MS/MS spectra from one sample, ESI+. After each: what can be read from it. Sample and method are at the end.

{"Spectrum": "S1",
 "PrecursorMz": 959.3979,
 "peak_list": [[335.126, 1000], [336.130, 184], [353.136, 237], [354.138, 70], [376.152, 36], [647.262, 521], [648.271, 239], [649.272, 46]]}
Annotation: Not annotated. Retention time: 424 s.

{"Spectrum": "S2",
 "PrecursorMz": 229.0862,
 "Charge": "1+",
 "peak_list": [[115.057, 15], [128.063, 13], [131.048, 14, "C9H7O+ (loss of C5H6O2)"], [147.041, 17], [153.074, 14], [159.046, 15], [168.052, 15], [175.039, 165, "C10H7O3+ (loss of C4H6)"], [176.041, 12], [185.060, 14, "C12H9O2+ (loss of C2H4O)"], [186.958, 17], [187.040, 47, "C11H7O3+ (loss of C3H6)"], [187.073, 21], [201.093, 17], [211.074, 21, "C14H11O2+ (loss of H2O)"], [213.054, 30, "C13H9O3+ (loss of CH4)"], [214.064, 58], [229.086, 1000, "precursor"]]}
Annotation: C14H13O3+; most likely C14H12O3 as [M+H]+. No structure assigned. Estimated probability 0.91. Retention time: 425 s.
Structure candidates for C14H12O3 [M+H]+, most likely first: Seselin, CC1(C)C=Cc2c(ccc3ccc(=O)oc23)O1 (0.18); Xanthyletin, CC1(C)C=Cc2cc3ccc(=O)oc3cc2O1 (0.11); other (0.71)

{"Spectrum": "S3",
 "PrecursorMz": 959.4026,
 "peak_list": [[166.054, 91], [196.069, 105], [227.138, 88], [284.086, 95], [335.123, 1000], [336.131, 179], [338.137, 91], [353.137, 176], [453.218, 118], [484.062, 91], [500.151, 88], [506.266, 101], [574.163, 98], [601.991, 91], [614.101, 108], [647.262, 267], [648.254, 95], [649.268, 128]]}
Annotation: No confident match or formula. Retention time: 425 s.

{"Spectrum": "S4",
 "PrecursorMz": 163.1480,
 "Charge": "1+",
 "peak_list": [[81.069, 356, "C6H9+ (loss of C6H10)"], [84.960, 60], [107.086, 338, "C8H11+ (loss of C4H8)"], [121.095, 39], [141.960, 53], [163.147, 1000, "precursor"]]}
Annotation: Composition C12H19+; not identified further. Estimated probability 0.99. Retention time: 427 s.

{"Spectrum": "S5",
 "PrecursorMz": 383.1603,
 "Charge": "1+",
 "peak_list": [[115.053, 29], [117.071, 41, "C9H9+"], [131.049, 103, "C9H7O+"], [134.059, 786, "C8H8NO+"], [135.068, 34], [145.064, 51, "C10H9O+"], [152.071, 396, "C8H10NO2+"], [153.073, 27], [161.099, 123], [174.130, 43], [187.076, 119, "C12H11O2+"], [200.069, 28], [218.117, 614, "C13H16NO2+"], [219.120, 91], [232.097, 116, "C13H14NO3+"], [264.136, 88], [381.184, 27], [383.160, 1000, "precursor"]]}
Annotation: C21H23N2O5+; most likely C21H22N2O5 as [M+H]+. No structure assigned. Estimated probability 0.92. Retention time: 428 s.

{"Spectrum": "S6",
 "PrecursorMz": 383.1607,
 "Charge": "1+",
 "peak_list": [[131.049, 28], [131.085, 30], [134.060, 789, "C8H8NO+"], [135.063, 64], [145.064, 31], [152.069, 328], [161.098, 79], [174.127, 37, "C12H16N+"], [187.076, 47, "C12H11O2+"], [199.072, 41, "C8H11N2O4+"], [218.118, 619, "C13H16NO2+"], [232.096, 119, "C13H14NO3+"], [264.137, 68, "C18H18NO+"], [379.069, 48], [383.160, 1000, "precursor"]]}
Annotation: C21H23N2O5+; most likely C21H22N2O5 as [M+H]+. No structure assigned. Estimated probability 0.92. Retention time: 429 s.

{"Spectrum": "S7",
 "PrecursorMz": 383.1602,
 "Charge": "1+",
 "peak_list": [[116.050, 33], [134.060, 1000, "C8H8NO+"], [135.063, 60], [145.064, 48, "C10H9O+"], [152.071, 121, "C8H10NO2+"], [161.097, 67, "C11H13O+"], [187.076, 96, "C12H11O2+"], [218.117, 490, "C13H16NO2+"], [219.121, 58], [232.099, 75], [383.161, 362, "precursor"]]}
Annotation: C21H23N2O5+; most likely C21H22N2O5 as [M+H]+. No structure assigned. Estimated probability 0.95. Retention time: 436 s.

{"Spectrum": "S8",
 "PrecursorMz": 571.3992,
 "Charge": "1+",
 "peak_list": [[135.117, 139, "C10H15+"], [145.100, 142, "C11H13+"], [173.134, 107], [177.125, 109], [185.132, 187, "C14H17+"], [187.146, 145, "C14H19+"], [201.163, 193, "C15H21+"], [295.243, 141, "C22H31+"], [313.251, 105, "C22H33O+"], [363.274, 243, "C19H39O6+"], [381.275, 240], [433.310, 193], [451.320, 455, "C30H43O3+"], [469.329, 164, "C30H45O4+"], [470.346, 105], [483.346, 182, "C31H47O4+ (loss of C4H8O2)"], [553.387, 275, "C35H53O5+ (loss of H2O)"], [571.399, 1000, "precursor"]]}
Annotation: Composition C35H55O6+; not identified further. Estimated probability 0.99. Retention time: 437 s.

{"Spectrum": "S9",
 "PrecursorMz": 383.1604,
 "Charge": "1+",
 "peak_list": [[134.060, 1000, "C8H8NO+"], [135.064, 32], [145.067, 32], [152.071, 181, "C8H10NO2+"], [161.097, 60, "C11H13O+"], [166.050, 63, "C8H8NO3+"], [187.075, 96, "C12H11O2+"], [218.117, 918, "C13H16NO2+"], [219.121, 88], [232.095, 127, "C13H14NO3+"], [383.160, 542, "precursor"]]}
Annotation: C21H23N2O5+; most likely C21H22N2O5 as [M+H]+. No structure assigned. Estimated probability 0.95. Retention time: 438 s.

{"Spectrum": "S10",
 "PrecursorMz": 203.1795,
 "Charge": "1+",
 "peak_list": [[81.069, 85, "C6H9+"], [93.073, 83], [95.085, 349, "C7H11+"], [109.101, 271, "C8H13+ (loss of C7H10)"], [121.083, 60], [121.097, 73], [133.101, 118, "C10H13+ (loss of C5H10)"], [134.105, 113], [135.118, 75, "C10H15+ (loss of C5H8)"], [147.117, 374, "C11H15+ (loss of C4H8)"], [156.973, 65], [161.009, 68], [161.096, 133], [161.133, 93, "C12H17+ (loss of C3H6)"], [169.073, 65], [170.039, 55], [175.149, 70, "C13H19+ (loss of C2H4)"], [203.178, 1000, "precursor"]]}
Annotation: Composition C15H23+; not identified further. Estimated probability 0.99. Retention time: 446 s.

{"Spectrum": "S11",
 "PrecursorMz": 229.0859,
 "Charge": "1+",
 "peak_list": [[117.067, 11], [133.032, 11], [155.086, 15, "C12H11+ (loss of C2H2O3)"], [159.044, 28, "C10H7O2+ (loss of C4H6O)"], [173.096, 23, "C12H13O+ (loss of C2O2)"], [175.040, 101, "C10H7O3+ (loss of C4H6)"], [181.945, 15], [186.955, 14], [187.036, 37], [187.076, 16, "C12H11O2+ (loss of C2H2O)"], [189.057, 21], [201.064, 19], [204.968, 18], [208.061, 27], [211.074, 16, "C14H11O2+ (loss of H2O)"], [213.052, 31, "C13H9O3+ (loss of CH4)"], [214.065, 17], [229.086, 1000, "precursor"]]}
Annotation: Composition C14H13O3+; not identified further. Estimated probability 0.99. Retention time: 454 s.
Structure candidates, most likely first: Seselin, CC1(C)C=Cc2c(ccc3ccc(=O)oc23)O1 as [M+H]+ (0.18); Marmesin, CC(C)(O)C1Cc2cc3ccc(=O)oc3cc2O1 as [M+H-H2O]+ (0.04); other (0.78)

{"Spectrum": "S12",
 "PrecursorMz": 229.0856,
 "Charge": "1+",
 "peak_list": [[147.048, 15], [152.062, 15], [158.076, 15], [159.048, 20], [169.063, 15], [175.039, 112, "C10H7O3+ (loss of C4H6)"], [176.041, 18], [183.079, 14, "C13H11O+ (loss of CH2O2)"], [187.037, 51, "C11H7O3+ (loss of C3H6)"], [187.076, 12, "C12H11O2+ (loss of C2H2O)"], [188.032, 11], [188.837, 10], [201.056, 16, "C12H9O3+ (loss of C2H4)"], [201.090, 18, "C13H13O2+ (loss of CO)"], [204.968, 13], [213.055, 20, "C13H9O3+ (loss of CH4)"], [215.069, 12, "C13H11O3+ (loss of CH2)"], [229.085, 1000, "precursor"]]}
Annotation: C14H13O3+; most likely C14H12O3 as [M+H]+. No structure assigned. Estimated probability 0.92. Retention time: 455 s.
Structure candidates for C14H12O3 [M+H]+, most likely first: Seselin, CC1(C)C=Cc2c(ccc3ccc(=O)oc23)O1 (0.18); Xanthyletin, CC1(C)C=Cc2cc3ccc(=O)oc3cc2O1 (0.11); other (0.71)

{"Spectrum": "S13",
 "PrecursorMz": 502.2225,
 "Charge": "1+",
 "peak_list": [[131.049, 144, "C9H7O+"], [159.042, 39], [189.055, 1000, "C11H9O3+"], [190.060, 156], [203.073, 289], [215.072, 41, "C13H11O3+"], [217.085, 58, "C13H13O3+"], [229.084, 62, "C14H13O3+"], [243.101, 49, "C15H15O3+"], [255.103, 135], [265.082, 202], [269.119, 50, "C17H17O3+"], [283.131, 240, "C18H19O3+"], [363.089, 64, "C21H15O6+"], [377.105, 80], [485.194, 732, "C30H29O6+ (loss of NH3)"], [486.200, 224], [487.194, 65]]}
Annotation: Composition C30H32NO6+; not identified further. Likely class: Coumarins and derivatives. Estimated probability 1.00. Retention time: 467 s.

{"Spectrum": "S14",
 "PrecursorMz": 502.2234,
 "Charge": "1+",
 "peak_list": [[131.049, 135, "C9H7O+"], [159.044, 41, "C10H7O2+"], [175.040, 53, "C10H7O3+"], [189.055, 1000, "C11H9O3+"], [190.060, 73], [203.070, 283, "C12H11O3+"], [215.070, 73, "C13H11O3+"], [217.089, 49], [229.089, 51], [255.103, 154, "C16H15O3+"], [265.085, 203, "C17H13O3+"], [269.121, 59], [283.133, 281, "C18H19O3+"], [309.147, 39], [363.086, 96, "C21H15O6+"], [485.196, 865, "C30H29O6+ (loss of NH3)"], [486.201, 369], [487.208, 82]]}
Annotation: C30H32NO6+; most likely C30H28O6 as [M+NH4]+. No structure assigned. Likely class: Coumarins and derivatives. Estimated probability 0.98. Retention time: 468 s.

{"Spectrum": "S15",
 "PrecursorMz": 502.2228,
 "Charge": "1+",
 "peak_list": [[187.038, 61, "C11H7O3+"], [189.054, 639, "C11H9O3+"], [190.056, 103], [191.068, 43, "C11H11O3+"], [203.069, 201, "C12H11O3+"], [215.076, 61], [255.100, 88, "C16H15O3+"], [259.095, 47, "C15H15O4+"], [265.083, 238], [283.106, 45], [283.135, 143], [284.138, 59], [309.154, 78], [363.081, 134], [377.093, 65], [485.193, 1000, "C30H29O6+ (loss of NH3)"], [486.201, 203], [487.201, 55]]}
Annotation: C30H32NO6+; most likely C30H28O6 as [M+NH4]+. No structure assigned. Likely class: Coumarins and derivatives. Estimated probability 0.95. Retention time: 470 s.

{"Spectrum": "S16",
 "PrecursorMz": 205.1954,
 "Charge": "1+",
 "peak_list": [[81.070, 114, "C6H9+"], [84.958, 57], [95.088, 75], [109.098, 57], [113.131, 64], [121.101, 1000, "C9H13+ (loss of C6H12)"], [122.069, 75], [139.986, 100], [140.988, 82], [149.135, 221], [151.107, 117], [153.959, 93], [163.153, 103], [173.043, 64], [181.008, 110], [181.949, 114], [184.038, 103], [205.197, 733, "precursor"]]}
Annotation: Composition C15H25+; not identified further. Estimated probability 0.99. Retention time: 472 s.

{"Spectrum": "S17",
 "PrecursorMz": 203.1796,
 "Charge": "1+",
 "peak_list": [[79.054, 53, "C6H7+"], [81.070, 36, "C6H9+"], [84.958, 45], [95.087, 133, "C7H11+"], [105.070, 80, "C8H9+ (loss of C7H14)"], [107.087, 35], [109.103, 43], [119.085, 166, "C9H11+ (loss of C6H12)"], [121.104, 85], [122.105, 101], [123.117, 40, "C9H15+ (loss of C6H8)"], [133.103, 46], [139.988, 43], [145.101, 70, "C11H13+ (loss of C4H10)"], [147.117, 308, "C11H15+ (loss of C4H8)"], [161.131, 78, "C12H17+ (loss of C3H6)"], [182.050, 46], [203.180, 1000, "precursor"]]}
Annotation: Composition C15H23+; not identified further. Estimated probability 1.00. Retention time: 476 s.

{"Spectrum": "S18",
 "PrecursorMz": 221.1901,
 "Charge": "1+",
 "peak_list": [[95.083, 143], [109.102, 136, "C8H13+"], [119.087, 230, "C9H11+"], [121.099, 94], [123.116, 107, "C9H15+ (loss of C6H10O)"], [133.101, 127, "C10H13+ (loss of C5H12O)"], [135.113, 182], [137.130, 125], [147.114, 175], [161.137, 116], [163.148, 235, "C12H19+ (loss of C3H6O)"], [177.045, 178], [195.063, 169], [199.120, 112], [203.181, 888, "C15H23+ (loss of H2O)"], [204.185, 162], [218.066, 118], [221.190, 1000, "precursor"]]}
Annotation: Composition C15H25O+; not identified further. Estimated probability 1.00. Retention time: 477 s.
Structure candidates for C15H24O [M+H]+, most likely first: b-Caryophyllene oxide, C=C1CCC2OC2(C)CCC2C1CC2(C)C (0.25); C=C1CC2C(CCC3(C)OC3C1)CC2(C)C (0.04); other (0.71)

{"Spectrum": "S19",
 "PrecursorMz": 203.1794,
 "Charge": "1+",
 "peak_list": [[81.068, 76], [91.055, 26, "C7H7+"], [95.084, 122, "C7H11+"], [105.070, 68, "C8H9+ (loss of C7H14)"], [107.087, 26], [109.100, 62, "C8H13+ (loss of C7H10)"], [119.083, 143], [121.101, 36, "C9H13+ (loss of C6H10)"], [123.118, 32, "C9H15+ (loss of C6H8)"], [133.100, 146, "C10H13+ (loss of C5H10)"], [134.104, 36], [135.116, 21, "C10H15+ (loss of C5H8)"], [145.106, 34], [147.117, 150, "C11H15+ (loss of C4H8)"], [148.123, 45], [161.131, 117, "C12H17+ (loss of C3H6)"], [175.148, 55, "C13H19+ (loss of C2H4)"], [203.179, 1000, "precursor"]]}
Annotation: Composition C15H23+; not identified further. Estimated probability 1.00. Retention time: 478 s.

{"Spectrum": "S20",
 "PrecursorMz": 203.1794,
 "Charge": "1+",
 "peak_list": [[95.086, 34, "C7H11+"], [105.070, 47, "C8H9+ (loss of C7H14)"], [107.086, 31, "C8H11+ (loss of C7H12)"], [109.101, 89, "C8H13+ (loss of C7H10)"], [117.067, 17], [119.086, 141, "C9H11+ (loss of C6H12)"], [120.090, 21], [121.100, 38, "C9H13+ (loss of C6H10)"], [128.062, 25], [133.102, 63, "C10H13+ (loss of C5H10)"], [141.825, 19], [145.100, 26, "C11H13+ (loss of C4H10)"], [147.117, 269, "C11H15+ (loss of C4H8)"], [161.138, 31], [175.039, 42], [175.138, 19], [176.040, 17], [203.180, 1000, "precursor"]]}
Annotation: Composition C15H23+; not identified further. Estimated probability 1.00. Retention time: 479 s.

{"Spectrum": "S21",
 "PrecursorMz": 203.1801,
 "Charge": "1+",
 "peak_list": [[81.071, 38, "C6H9+"], [95.086, 69, "C7H11+"], [105.070, 39, "C8H9+ (loss of C7H14)"], [107.085, 45, "C8H11+ (loss of C7H12)"], [109.101, 61, "C8H13+ (loss of C7H10)"], [119.086, 139, "C9H11+ (loss of C6H12)"], [120.089, 13], [121.102, 52, "C9H13+ (loss of C6H10)"], [123.117, 29, "C9H15+ (loss of C6H8)"], [133.102, 117, "C10H13+ (loss of C5H10)"], [135.117, 16, "C10H15+ (loss of C5H8)"], [145.102, 14, "C11H13+ (loss of C4H10)"], [147.091, 13], [147.116, 211, "C11H15+ (loss of C4H8)"], [148.120, 22], [161.132, 78, "C12H17+ (loss of C3H6)"], [175.149, 54, "C13H19+ (loss of C2H4)"], [203.180, 1000, "precursor"]]}
Annotation: Composition C15H23+; not identified further. Estimated probability 1.00. Retention time: 482 s.

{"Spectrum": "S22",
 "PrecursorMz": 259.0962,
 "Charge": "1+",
 "peak_list": [[118.042, 25], [131.086, 24, "C10H11+"], [149.132, 24], [174.009, 26], [175.153, 22], [177.054, 37, "C10H9O3+ (loss of C5H6O)"], [189.055, 126, "C11H9O3+ (loss of C4H6O)"], [194.118, 25], [201.057, 31], [205.050, 133, "C11H9O4+ (loss of C4H6)"], [213.025, 24], [216.076, 49], [217.051, 72, "C12H9O4+ (loss of C3H6)"], [226.063, 29], [227.068, 61, "C14H11O3+ (loss of CH4O)"], [229.048, 242, "C13H9O4+ (loss of C2H6)"], [230.051, 38], [259.097, 1000, "precursor"]]}
Annotation: C15H15O4+; most likely C15H14O4 as [M+H]+. No structure assigned. Estimated probability 0.71. Retention time: 484 s.

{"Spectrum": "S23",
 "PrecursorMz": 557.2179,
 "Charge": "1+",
 "peak_list": [[175.038, 97, "C10H7O3+"], [187.042, 73], [203.070, 722, "C12H11O3+"], [204.075, 115], [215.035, 37], [245.082, 954, "C14H13O4+"], [246.083, 125], [257.082, 737, "C15H13O4+"], [258.082, 127], [313.076, 33], [313.143, 1000, "C19H21O4+"], [314.146, 174], [489.157, 143, "C28H25O8+ (loss of C5H8)"], [490.156, 40], [557.213, 67, "precursor"]]}
Annotation: C33H33O8+; most likely C33H32O8 as [M+H]+. No structure assigned. Likely class: Coumarins and derivatives. Estimated probability 0.97. Retention time: 485 s.
Structure candidates for C33H32O8 [M+H]+, most likely first: C=CC(C)(C)c1c2c(c(OC3c4c(ccc5ccc(=O)oc45)OC(C)(C)C3O)c3ccc(=O)oc13)C=CC(C)(C)O2 (0.19); other (0.81)

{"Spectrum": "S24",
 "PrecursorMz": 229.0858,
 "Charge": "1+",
 "peak_list": [[131.049, 23], [147.046, 133], [155.086, 26], [171.051, 29], [173.060, 36, "C11H9O2+ (loss of C3H4O)"], [175.038, 721, "C10H7O3+ (loss of C4H6)"], [176.045, 36], [180.056, 38], [185.058, 29, "C12H9O2+ (loss of C2H4O)"], [187.039, 71, "C11H7O3+ (loss of C3H6)"], [189.059, 28], [201.054, 30, "C12H9O3+ (loss of C2H4)"], [201.090, 22], [211.071, 58], [213.054, 54, "C13H9O3+ (loss of CH4)"], [214.061, 39], [215.063, 26], [229.086, 1000, "precursor"]]}
Annotation: Composition C14H13O3+; not identified further. Likely class: Coumarins and derivatives. Estimated probability 1.00. Retention time: 486 s.

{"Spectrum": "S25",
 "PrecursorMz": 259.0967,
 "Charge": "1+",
 "peak_list": [[162.065, 28], [173.056, 31], [189.056, 81, "C11H9O3+ (loss of C4H6O)"], [201.020, 27], [201.052, 50], [202.025, 30], [202.090, 28], [203.031, 31], [205.048, 173, "C11H9O4+ (loss of C4H6)"], [217.044, 69], [226.065, 38], [227.069, 69, "C14H11O3+ (loss of CH4O)"], [229.049, 143, "C13H9O4+ (loss of C2H6)"], [231.101, 34, "C14H15O3+ (loss of CO)"], [243.063, 47, "C14H11O4+ (loss of CH4)"], [244.074, 60], [245.079, 31, "C14H13O4+ (loss of CH2)"], [259.098, 1000, "precursor"]]}
Annotation: Composition C15H15O4+; not identified further. Estimated probability 0.99. Retention time: 486 s.

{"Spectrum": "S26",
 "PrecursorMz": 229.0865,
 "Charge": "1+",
 "peak_list": [[128.065, 14], [129.070, 14, "C10H9+"], [145.102, 13, "C11H13+ (loss of C3O3)"], [159.042, 33], [173.099, 21], [175.040, 106, "C10H7O3+ (loss of C4H6)"], [176.049, 16], [181.950, 12], [185.048, 19], [187.044, 22], [187.076, 24, "C12H11O2+ (loss of C2H2O)"], [195.070, 12], [200.047, 16], [201.052, 17], [201.091, 17, "C13H13O2+ (loss of CO)"], [213.055, 39, "C13H9O3+ (loss of CH4)"], [214.061, 32], [229.086, 1000, "precursor"]]}
Annotation: Composition C14H13O3+; not identified further. Estimated probability 0.99. Retention time: 493 s.
Structure candidates for C14H12O3 [M+H]+, most likely first: Seselin, CC1(C)C=Cc2c(ccc3ccc(=O)oc23)O1 (0.18); 2-prop-1-en-2-yl-2,3-dihydrofuro[2,3-g]chromen-6-one, C=C(C)C1Cc2cc3oc(=O)ccc3cc2O1 (0.11); angenomalin, C=C(C)C1Cc2c(ccc3ccc(=O)oc23)O1 (0.06); other (0.65)

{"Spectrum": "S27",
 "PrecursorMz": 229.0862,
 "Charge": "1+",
 "peak_list": [[117.074, 14], [131.053, 19], [143.048, 15, "C10H7O+ (loss of C4H6O2)"], [147.043, 27, "C9H7O2+ (loss of C5H6O)"], [154.962, 13], [159.044, 27, "C10H7O2+ (loss of C4H6O)"], [170.075, 16], [173.056, 17], [175.038, 175, "C10H7O3+ (loss of C4H6)"], [176.048, 18], [187.039, 44, "C11H7O3+ (loss of C3H6)"], [187.074, 43, "C12H11O2+ (loss of C2H2O)"], [204.964, 29], [211.074, 16, "C14H11O2+ (loss of H2O)"], [213.049, 16], [214.060, 39], [220.069, 13], [229.086, 1000, "precursor"]]}
Annotation: C14H13O3+; most likely C14H12O3 as [M+H]+. No structure assigned. Estimated probability 0.90. Retention time: 494 s.
Structure candidates for C14H12O3 [M+H]+, most likely first: Seselin, CC1(C)C=Cc2c(ccc3ccc(=O)oc23)O1 (0.18); Xanthyletin, CC1(C)C=Cc2cc3ccc(=O)oc3cc2O1 (0.11); other (0.71)

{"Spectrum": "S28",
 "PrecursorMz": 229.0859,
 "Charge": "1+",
 "peak_list": [[131.046, 25], [145.924, 12], [159.043, 33, "C10H7O2+ (loss of C4H6O)"], [163.941, 18], [169.063, 23, "C12H9O+ (loss of C2H4O2)"], [172.053, 12], [175.037, 107, "C10H7O3+ (loss of C4H6)"], [176.041, 22], [185.047, 25], [186.954, 12], [187.045, 19], [187.116, 18], [201.061, 19], [204.976, 17], [211.070, 22], [213.053, 53, "C13H9O3+ (loss of CH4)"], [214.062, 26], [229.086, 1000, "precursor"]]}
Annotation: Composition C14H13O3+; not identified further. Estimated probability 1.00. Retention time: 495 s.
Structure candidates, most likely first: Marmesin, CC(C)(O)C1Cc2cc3ccc(=O)oc3cc2O1 as [M+H-H2O]+ (0.25); Seselin, CC1(C)C=Cc2c(ccc3ccc(=O)oc23)O1 as [M+H]+ (0.09); other (0.66)

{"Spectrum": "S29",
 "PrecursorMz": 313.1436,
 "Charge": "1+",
 "peak_list": [[149.058, 327, "C9H9O2+"], [152.066, 76], [155.084, 98, "C12H11+"], [161.056, 68], [165.065, 68], [173.096, 81, "C12H13O+"], [198.992, 68], [201.056, 95, "C12H9O3+"], [215.033, 207, "C12H7O4+ (loss of C7H14)"], [215.070, 168, "C13H11O3+ (loss of C6H10O)"], [216.078, 83], [229.052, 73], [229.092, 71], [257.011, 66], [257.078, 571, "C15H13O4+ (loss of C4H8)"], [258.083, 78], [271.099, 93], [313.142, 1000, "precursor"]]}
Annotation: Composition C19H21O4+; not identified further. May be an in-source fragment. Estimated probability 0.98. Retention time: 521 s.

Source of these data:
Organism or sample type: Citrus sinensis
MS platform: maXis 4G
Preparation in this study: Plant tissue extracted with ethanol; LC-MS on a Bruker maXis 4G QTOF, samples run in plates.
Sample: health: Sick; genotype: rootstock: Swingle; material: Roots; hlb disease rating: 3; strain: Hamlin
Title: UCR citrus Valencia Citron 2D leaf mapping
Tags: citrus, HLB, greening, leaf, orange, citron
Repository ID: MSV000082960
